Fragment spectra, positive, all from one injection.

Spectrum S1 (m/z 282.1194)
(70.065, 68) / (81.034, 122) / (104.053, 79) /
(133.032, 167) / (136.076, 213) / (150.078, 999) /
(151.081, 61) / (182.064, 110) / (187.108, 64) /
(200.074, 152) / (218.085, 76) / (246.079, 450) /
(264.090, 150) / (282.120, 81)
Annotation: Composition C11H16N5O4+; not identified further. Eluted at 0.3 min.
Peaks:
  282.120 = precursor
  187.108 = C8H15N2O3+ (loss of C3HN3O)
  150.078 = C6H8N5+
  136.076 = C8H10NO+
  81.034 = C5H5O+
  70.065 = C4H8N+

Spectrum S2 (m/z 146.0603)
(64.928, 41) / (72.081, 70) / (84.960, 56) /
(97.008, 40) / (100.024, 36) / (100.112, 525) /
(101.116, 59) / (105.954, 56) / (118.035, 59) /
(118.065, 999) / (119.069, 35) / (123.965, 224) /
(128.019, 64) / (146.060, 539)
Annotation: Composition C9H8NO+; not identified further. Eluted at 2.9 min.
Peaks:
  146.060 = precursor
  118.065 = C8H8N+ (loss of CO)

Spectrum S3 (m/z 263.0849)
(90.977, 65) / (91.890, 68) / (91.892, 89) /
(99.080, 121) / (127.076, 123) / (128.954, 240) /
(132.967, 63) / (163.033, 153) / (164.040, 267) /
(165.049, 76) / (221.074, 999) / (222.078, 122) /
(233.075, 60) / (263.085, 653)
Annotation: Likely formula C13H14N2O2S ([M+H]+, ion C13H15N2O2S+). Eluted at 3.0 min.
Peaks:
  263.085 = precursor
  221.074 = C11H13N2OS+ (loss of C2H2O)
  165.049 = C8H9N2S+ (loss of C5H6O2)
  164.040 = C8H8N2S+•
  163.033 = C8H7N2S+
  127.076 = C7H11O2+
  99.080 = C6H11O+

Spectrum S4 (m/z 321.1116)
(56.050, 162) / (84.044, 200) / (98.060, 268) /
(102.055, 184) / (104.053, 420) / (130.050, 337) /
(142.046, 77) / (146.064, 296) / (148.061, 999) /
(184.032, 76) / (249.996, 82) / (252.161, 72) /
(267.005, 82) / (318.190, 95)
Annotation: Likely formula C12H20N2O6S ([M+H]+, ion C12H21N2O6S+). Eluted at 1.1 min.
Peaks:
  148.061 = C5H10NO4+
  146.064 = C6H12NOS+
  130.050 = C5H8NO3+
  104.053 = C4H10NS+
  102.055 = C4H8NO2+
  98.060 = C5H8NO+
  84.044 = C4H6NO+
  56.050 = C3H6N+
Chance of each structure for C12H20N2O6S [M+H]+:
  CSCCC(NC(C)=O)C(=O)NC(CCC(=O)O)C(=O)O (in silico) 23%
  something else 77%

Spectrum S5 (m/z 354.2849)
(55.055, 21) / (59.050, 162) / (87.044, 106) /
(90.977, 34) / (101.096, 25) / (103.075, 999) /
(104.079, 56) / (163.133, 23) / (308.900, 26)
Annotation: Likely formula C17H36O6 ([M+NH4]+, ion C17H40NO6+). Eluted at 4.9 min.
Peaks:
  103.075 = C5H11O2+
  87.044 = C4H7O2+
  59.050 = C3H7O+
Chance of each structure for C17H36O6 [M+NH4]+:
  CCCCOCCOCCOCOCCOCCOCCCC 42%
  something else 58%

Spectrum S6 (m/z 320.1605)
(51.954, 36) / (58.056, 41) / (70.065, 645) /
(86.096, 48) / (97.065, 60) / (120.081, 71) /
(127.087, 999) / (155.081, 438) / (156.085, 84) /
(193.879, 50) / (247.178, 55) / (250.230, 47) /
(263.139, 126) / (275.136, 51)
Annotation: Composition C16H22N3O4+; not identified further. Class: Polypeptides. Eluted at 2.3 min.
Peaks:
  263.139 = C14H19N2O3+ (loss of C2H3NO)
  155.081 = C7H11N2O2+
  127.087 = C6H11N2O+
  120.081 = C8H10N+
  97.065 = C6H9O+
  86.096 = C5H12N+
  70.065 = C4H8N+

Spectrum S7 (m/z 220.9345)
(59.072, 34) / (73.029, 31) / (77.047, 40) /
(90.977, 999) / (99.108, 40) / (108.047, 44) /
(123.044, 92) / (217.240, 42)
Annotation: No confident match or formula. Eluted at 3.5 min.

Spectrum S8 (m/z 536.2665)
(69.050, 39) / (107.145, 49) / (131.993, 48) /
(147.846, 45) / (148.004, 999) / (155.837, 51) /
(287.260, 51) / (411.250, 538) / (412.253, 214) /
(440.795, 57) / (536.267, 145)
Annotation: Composition C26H43NNaO7S+; not identified further. Class: Steroids and steroid derivatives. Eluted at 3.6 min.
Peaks:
  536.267 = precursor
  411.250 = C24H36NaO4+
  131.993 = C3H2NO5+
Chance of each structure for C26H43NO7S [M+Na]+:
  7-oxo-taurodeoxycholate, CC(CCC(=O)NCCS(=O)(=O)O)C1CCC2C3C(=O)CC4CC(O)CCC4(C)C3CC(O)C12C 10%
  something else 90%

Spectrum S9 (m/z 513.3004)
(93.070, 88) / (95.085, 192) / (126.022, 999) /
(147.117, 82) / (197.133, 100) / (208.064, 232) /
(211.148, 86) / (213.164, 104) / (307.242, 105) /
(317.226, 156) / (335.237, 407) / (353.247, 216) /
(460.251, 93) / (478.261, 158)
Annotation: Composition C26H45N2O6S+; not identified further. This ion alone may not settle the call. Eluted at 3.6 min.
Peaks:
  478.261 = C26H40NO5S+ (loss of H2O + NH3)
  460.251 = C26H38NO4S+ (loss of 2 H2O + NH3)
  213.164 = C16H21+
  211.148 = C16H19+
  208.064 = C7H14NO4S+
  197.133 = C15H17+
  147.117 = C11H15+
  126.022 = C2H8NO3S+
  95.085 = C7H11+
  93.070 = C7H9+

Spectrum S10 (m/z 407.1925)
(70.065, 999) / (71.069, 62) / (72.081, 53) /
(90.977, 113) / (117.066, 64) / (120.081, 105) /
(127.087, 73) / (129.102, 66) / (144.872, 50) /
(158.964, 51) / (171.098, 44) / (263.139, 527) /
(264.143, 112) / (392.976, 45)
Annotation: Likely formula C19H26N4O6 ([M+H]+, ion C19H27N4O6+). Eluted at 2.3 min.
Peaks:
  263.139 = C14H19N2O3+
  129.102 = C6H13N2O+
  127.087 = C6H11N2O+
  120.081 = C8H10N+
  117.066 = C4H9N2O2+
  72.081 = C4H10N+
  70.065 = C4H8N+
Chance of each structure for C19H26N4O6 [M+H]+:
  NC(CO)C(=O)NCC(=O)N1CCCC1C(=O)NC(Cc1ccccc1)C(=O)O (in silico) 15%
  something else 85%

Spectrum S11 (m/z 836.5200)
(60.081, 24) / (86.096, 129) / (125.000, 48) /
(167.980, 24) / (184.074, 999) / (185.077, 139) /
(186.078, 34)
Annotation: Level 4: C49H75NO8P+. Eluted at 6.9 min.
Peaks:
  184.074 = C5H15NO4P+
  125.000 = C2H6O4P+
  86.096 = C5H12N+

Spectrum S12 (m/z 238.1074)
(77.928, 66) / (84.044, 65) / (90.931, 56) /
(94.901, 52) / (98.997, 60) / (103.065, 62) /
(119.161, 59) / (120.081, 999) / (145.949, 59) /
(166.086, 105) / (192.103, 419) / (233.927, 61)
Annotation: Likely formula C12H15NO4 ([M+H]+, ion C12H16NO4+). Eluted at 2.8 min.
Peaks:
  192.103 = C11H14NO2+ (loss of CH2O2)
  166.086 = C9H12NO2+ (loss of C3H4O2)
  120.081 = C8H10N+
  84.044 = C4H6NO+
Chance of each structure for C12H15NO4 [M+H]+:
  N-lactoyl-phenylalanine, CC(O)C(=O)NC(Cc1ccccc1)C(=O)O 27%
  something else 73%

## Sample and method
Organism or sample type: Mus sp.
Instrument: Q Exactive
Material: small intestine lumen contents
Data set: Mice GI lumen contents
